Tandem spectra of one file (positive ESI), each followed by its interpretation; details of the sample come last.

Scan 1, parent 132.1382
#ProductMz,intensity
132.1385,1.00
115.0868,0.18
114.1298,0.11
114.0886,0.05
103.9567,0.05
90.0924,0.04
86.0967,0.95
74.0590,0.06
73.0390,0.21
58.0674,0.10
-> Ion C7H18NO+, likely [M+H]+ of C7H17NO; structure open. (p = 0.91). It comes off at 74 s.
Annotated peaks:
  74.0590: C3H8NO+ loss of C4H10
  86.0967: C5H12N+ loss of C2H6O
  90.0924: C4H12NO+ loss of C3H6
  132.1385: C7H18NO+ precursor

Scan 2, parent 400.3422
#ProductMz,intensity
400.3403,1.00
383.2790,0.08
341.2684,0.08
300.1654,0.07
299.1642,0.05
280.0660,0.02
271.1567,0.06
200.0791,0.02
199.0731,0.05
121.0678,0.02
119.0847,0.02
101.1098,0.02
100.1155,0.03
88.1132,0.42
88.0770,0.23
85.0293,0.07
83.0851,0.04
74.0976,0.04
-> The ion is C23H46NO4+. (p = 0.97). It comes off at 96 s.
Annotated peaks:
  74.0976: C4H12N+
  83.0851: C6H11+
  85.0293: C4H5O2+
  88.1132: C5H14N+
  119.0847: C9H11+
  341.2684: C20H37O4+ loss of C3H9N
  400.3403: C23H46NO4+ precursor

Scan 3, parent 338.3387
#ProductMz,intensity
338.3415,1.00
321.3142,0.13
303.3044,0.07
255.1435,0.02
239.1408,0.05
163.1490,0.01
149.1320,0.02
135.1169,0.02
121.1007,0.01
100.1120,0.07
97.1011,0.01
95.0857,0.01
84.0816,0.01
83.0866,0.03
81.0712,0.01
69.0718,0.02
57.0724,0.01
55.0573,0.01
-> Ion C22H44NO+, likely [M+H]+ of C22H43NO; structure open. (p = 0.95). It comes off at 268 s.
Annotated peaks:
  83.0866: C6H11+
  84.0816: C5H10N+
  95.0857: C7H11+
  97.1011: C7H13+
  100.1120: C6H14N+
  121.1007: C9H13+
  135.1169: C10H15+
  149.1320: C11H17+
  163.1490: C12H19+
  303.3044: C22H39+ loss of H2O + NH3
  321.3142: C22H41O+ loss of NH3
  338.3415: C22H44NO+ precursor

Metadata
Sample origin: Homo sapiens
Treatment: rest
Method: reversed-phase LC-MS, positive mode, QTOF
Clinical group: scleroderma, low risk of PAH
Material: plasma
Project: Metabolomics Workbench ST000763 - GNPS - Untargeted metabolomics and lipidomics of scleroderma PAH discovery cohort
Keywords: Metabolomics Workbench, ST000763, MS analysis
